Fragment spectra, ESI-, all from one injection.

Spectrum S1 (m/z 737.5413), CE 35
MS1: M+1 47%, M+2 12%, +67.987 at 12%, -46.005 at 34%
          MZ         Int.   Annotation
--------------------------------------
    130.0866            7  C6H12NO2-
    168.1128            4  C8H14N3O-
    181.2226            4
    186.1235            8 C8H16N3O2-
    292.2937            4
    419.9032            5
    425.2745            5 C21H37N4O5-
    434.3727           33 C26H48N3O2-
    452.3835           27
    466.3997            5
    471.3192            5 C23H43N4O6-
    482.3939           19
    691.5347          100 C39H71N4O6- (loss of CH2O2)
    715.0396            4
Annotation: The ion is C40H73N4O8-. RT = 4.4 min

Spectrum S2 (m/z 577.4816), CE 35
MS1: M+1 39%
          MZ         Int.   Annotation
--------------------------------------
    171.1020            4   C9H15O3-
    172.1243            2
    195.1381            4  C12H19O2-
    277.2159            9  C18H29O2-
    279.2317           69  C18H31O2-
    281.2473           87  C18H33O2-
    286.8048            2
    295.2265           51  C18H31O3-
    297.2421           57  C18H33O3-
    313.2376            8  C18H33O4-
    315.2528           11  C18H35O4-
    562.7562            2
    577.4816          100 C36H65O5- (precursor)
Annotation: The ion is C36H65O5-. Likely class: Fatty Acyls. RT = 4.4 min

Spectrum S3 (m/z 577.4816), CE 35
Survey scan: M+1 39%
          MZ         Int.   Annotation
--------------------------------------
    171.1022            4
    277.2162            9  C18H29O2-
    281.2474          100  C18H33O2-
    295.2266           53  C18H31O3-
    313.2371           11  C18H33O4-
    577.4817           59 C36H65O5- (precursor)
Annotation: The ion is C36H65O5-. RT = 4.7 min

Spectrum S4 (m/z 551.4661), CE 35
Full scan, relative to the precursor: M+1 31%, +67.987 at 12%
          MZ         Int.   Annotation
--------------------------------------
     86.9102           14
    255.2315          100  C16H31O2-
    264.7567           13
    269.2110           69  C16H29O3-
    281.2469           50  C18H33O2-
    295.2260           72  C18H31O3-
    311.1009           15
    551.4656           96 C34H63O5- (precursor)
Annotation: The ion is C34H63O5-. RT = 4.5 min

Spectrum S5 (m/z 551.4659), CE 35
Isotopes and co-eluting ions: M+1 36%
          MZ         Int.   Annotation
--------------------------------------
     88.1092           12
    128.9046            8
    198.2078            9
    253.2152           10  C16H29O2-
    255.2318           36  C16H31O2-
    269.2108           71  C16H29O3-
    271.3032            8
    281.2474           84  C18H33O2-
    287.2214            9  C16H31O4-
    295.2260           27  C18H31O3-
    314.8977           10
    551.4659          100 C34H63O5- (precursor)
Annotation: The ion is C34H63O5-. RT = 4.5 min

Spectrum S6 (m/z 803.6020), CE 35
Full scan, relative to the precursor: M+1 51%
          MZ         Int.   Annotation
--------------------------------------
    125.0964           36    C8H13O-
    187.0966           19   C9H15O4-
    223.0270            6
    243.1228            9  C12H19O5-
    277.2155            6  C18H29O2-
    281.2469           34  C18H33O2-
    295.2261           25  C18H31O3-
    321.6700            7
    401.2597            6
    415.3282            7
    525.3770           28  C30H53O7-
    539.3567           10  C30H51O8-
    791.7186            6
    803.6009          100 C48H83O9- (precursor)
Annotation: The ion is C48H83O9-. RT = 4.5 min

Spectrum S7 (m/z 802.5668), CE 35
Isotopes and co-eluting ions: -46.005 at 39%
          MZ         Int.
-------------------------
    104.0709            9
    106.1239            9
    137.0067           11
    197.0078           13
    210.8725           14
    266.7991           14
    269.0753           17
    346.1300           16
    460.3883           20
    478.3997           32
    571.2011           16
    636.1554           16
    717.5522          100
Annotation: No confident match or formula. RT = 4.4 min

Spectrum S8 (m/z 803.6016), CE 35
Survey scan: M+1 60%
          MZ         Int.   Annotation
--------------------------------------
    125.0964           37    C8H13O-
    187.0964           19   C9H15O4-
    221.1301            7
    261.1328           11  C12H21O6-
    281.2471           35  C18H33O2-
    282.0127            6
    291.6805            6
    295.2260           18  C18H31O3-
    429.8989            6
    447.4816            6
    455.4084            8  C28H55O4-
    525.3774           14  C30H53O7-
    539.3555           15  C30H51O8-
    803.6007          100 C48H83O9- (precursor)
Annotation: The ion is C48H83O9-. RT = 4.6 min

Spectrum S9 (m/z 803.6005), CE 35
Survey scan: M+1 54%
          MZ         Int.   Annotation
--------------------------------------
     97.0653            3     C6H9O-
    125.0964           35    C8H13O-
    139.1350            4
    187.0968           12   C9H15O4-
    208.9671            5
    223.0276            4
    243.1229            5  C12H19O5-
    261.1332            8  C12H21O6-
    281.2473           34  C18H33O2-
    295.2263           20  C18H31O3-
    525.3786           25  C30H53O7-
    539.3579           14  C30H51O8-
    718.5524            8
    803.6013          100 C48H83O9- (precursor)
Annotation: The ion is C48H83O9-. RT = 4.5 min

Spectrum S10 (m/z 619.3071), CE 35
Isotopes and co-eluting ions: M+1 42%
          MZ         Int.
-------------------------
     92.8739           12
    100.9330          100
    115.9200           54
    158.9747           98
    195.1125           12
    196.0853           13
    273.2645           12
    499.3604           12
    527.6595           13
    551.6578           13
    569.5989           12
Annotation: No confident match or formula. RT = 4.7 min

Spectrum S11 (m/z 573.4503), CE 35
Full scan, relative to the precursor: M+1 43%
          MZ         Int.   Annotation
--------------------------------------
     73.8786           23
    124.9756           22
    153.9650           20
    210.0054           23
    279.2318           92  C18H31O2-
    281.2472           95  C18H33O2-
    291.1948          100  C18H27O3-
    309.2053           25  C18H29O4-
    311.2214           47  C18H31O4-
    358.9945           21
    433.2929           21  C26H41O5-
    527.3380           22
    549.8514           23
    573.4489           40 C36H61O5- (precursor)
Annotation: Ion C36H61O5-, likely [M-H]- of C36H62O5; structure open. RT = 4.5 min.
Candidates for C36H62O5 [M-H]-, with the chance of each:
CCCCCC=CCC=CCCCCCCCC(=O)OC(C=CC1OC1CCCCCCCC(=O)O)CCCCC (in silico) (0.05)
CCCCCC=CCC=CCCCCCCCC(=O)OC(CCCCCCCC(=O)CC=CCCCCC)C(=O)O (0.04)
CCC=CCC=CC(OC(=O)CCCCCCCC=CCCCCCCCC)C1OC1CCCCCCCC(=O)O (in silico) (0.03)
none of these (0.88)

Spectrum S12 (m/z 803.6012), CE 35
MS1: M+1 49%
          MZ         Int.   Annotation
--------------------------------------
    125.0964           48    C8H13O-
    187.0966           25   C9H15O4-
    248.1711            7
    261.1324           13  C12H21O6-
    281.2472           32  C18H33O2-
    295.2265           18  C18H31O3-
    448.2031            8
    525.3764           18  C30H53O7-
    539.3533           10  C30H51O8-
    590.9796            7
    647.1936            7
    683.8367            8
    718.5554            9
    803.6012          100 C48H83O9- (precursor)
Annotation: The ion is C48H83O9-. RT = 4.6 min

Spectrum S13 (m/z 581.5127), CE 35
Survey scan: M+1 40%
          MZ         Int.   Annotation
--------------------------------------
    186.8161            2
    281.2470           14  C18H33O2-
    299.2576          100  C18H35O3-
    313.2891            2
    581.5127           67 C36H69O5- (precursor)
Annotation: Ion C36H69O5-, likely [M-H]- of C36H70O5; structure open. RT = 4.5 min.
Candidates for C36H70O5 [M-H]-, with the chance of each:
12-(12-hydroxyoctadecanoyloxy)octadecanoic acid, CCCCCCC(O)CCCCCCCCCCC(=O)OC(CCCCCC)CCCCCCCCCCC(=O)O (0.30)
12-(7-hydroxyoctadecanoyloxy)octadecanoic acid, CCCCCCCCCCCC(O)CCCCCC(=O)OC(CCCCCC)CCCCCCCCCCC(=O)O (0.27)
2-(12-hydroxyoctadecanoyloxy)octadecanoic acid, CCCCCCCCCCCCCCCCC(OC(=O)CCCCCCCCCCC(O)CCCCCC)C(=O)O (0.11)
4-(12-hydroxyoctadecanoyloxy)octadecanoic acid, CCCCCCCCCCCCCCC(CCC(=O)O)OC(=O)CCCCCCCCCCC(O)CCCCCC (0.10)
2-(18-hydroxyoctadecanoyloxy)octadecanoic acid, CCCCCCCCCCCCCCCCC(OC(=O)CCCCCCCCCCCCCCCCCO)C(=O)O (0.06)
none of these (0.16)

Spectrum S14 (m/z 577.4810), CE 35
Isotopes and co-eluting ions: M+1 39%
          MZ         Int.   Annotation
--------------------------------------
    171.1019            7   C9H15O3-
    277.2160           12  C18H29O2-
    279.2318           25  C18H31O2-
    281.2474          100  C18H33O2-
    295.2266           60  C18H31O3-
    297.2422           18  C18H33O3-
    313.2375           10  C18H33O4-
    315.2527            3
    577.4818           79 C36H65O5- (precursor)
Annotation: The ion is C36H65O5-. Likely class: Fatty Acyls. RT = 4.5 min

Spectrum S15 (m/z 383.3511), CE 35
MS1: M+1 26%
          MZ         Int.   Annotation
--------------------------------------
    216.0605            3
    254.8128            3
    326.6728            3
    337.3460           53 C23H45O- (loss of CH2O2)
    364.3830            3
    383.3511          100 C24H47O3- (precursor)
Annotation: The ion is C24H47O3-. RT = 4.4 min

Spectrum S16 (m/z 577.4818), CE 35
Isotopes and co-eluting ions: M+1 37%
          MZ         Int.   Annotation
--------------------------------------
    171.1019            2
    181.1225            3
    277.2159            6  C18H29O2-
    279.2320            2
    281.2472          100  C18H33O2-
    295.2263           65  C18H31O3-
    313.2369           10  C18H33O4-
    577.4816           46 C36H65O5- (precursor)
Annotation: The ion is C36H65O5-. Likely class: Fatty Acyls. RT = 4.6 min

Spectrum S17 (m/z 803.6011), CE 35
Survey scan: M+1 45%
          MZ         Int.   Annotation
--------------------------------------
    125.0964           37    C8H13O-
    165.0401           12    C5H9O6-
    187.0964            8   C9H15O4-
    223.0274           12
    261.1336            6  C12H21O6-
    281.2472           28  C18H33O2-
    295.2260           23  C18H31O3-
    441.0052            6
    479.4006            9
    525.3778            8  C30H53O7-
    539.3567           10  C30H51O8-
    718.5535           13
    748.7389            7
    803.6016          100 C48H83O9- (precursor)
Annotation: The ion is C48H83O9-. RT = 4.4 min

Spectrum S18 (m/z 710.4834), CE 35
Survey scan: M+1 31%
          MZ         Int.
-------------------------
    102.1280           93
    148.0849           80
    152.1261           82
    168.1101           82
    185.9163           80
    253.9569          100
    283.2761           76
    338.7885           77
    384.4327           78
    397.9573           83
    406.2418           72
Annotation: No annotation. RT = 4.5 min

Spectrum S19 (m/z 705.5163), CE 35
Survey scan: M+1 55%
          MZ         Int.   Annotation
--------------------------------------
    112.8854           10
    148.0522           10
    168.0430           23 C4H11NO4P-
    168.8180           10
    179.9671           11
    193.0712           10
    215.0289           10
    284.7614           10
    326.6807           12
    386.3241           14 C22H44NO4-
    645.5012          100
    646.8261           13
Annotation: Level 3: SM 31:1;O2 | C36H73N2O6P | [M+HCOO]-. RT = 4.7 min

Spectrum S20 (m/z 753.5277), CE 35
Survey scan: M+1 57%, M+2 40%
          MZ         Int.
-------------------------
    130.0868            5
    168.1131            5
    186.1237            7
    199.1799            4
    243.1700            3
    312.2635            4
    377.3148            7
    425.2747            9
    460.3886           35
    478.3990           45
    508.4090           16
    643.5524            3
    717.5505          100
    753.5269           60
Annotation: Not annotated. RT = 4.4 min

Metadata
Instrument: Obitrap ID-X Tribrid
Sample: method: HILIC, negative ESI, metabolomics; run type: pooled QC; material: Bone
Dataset: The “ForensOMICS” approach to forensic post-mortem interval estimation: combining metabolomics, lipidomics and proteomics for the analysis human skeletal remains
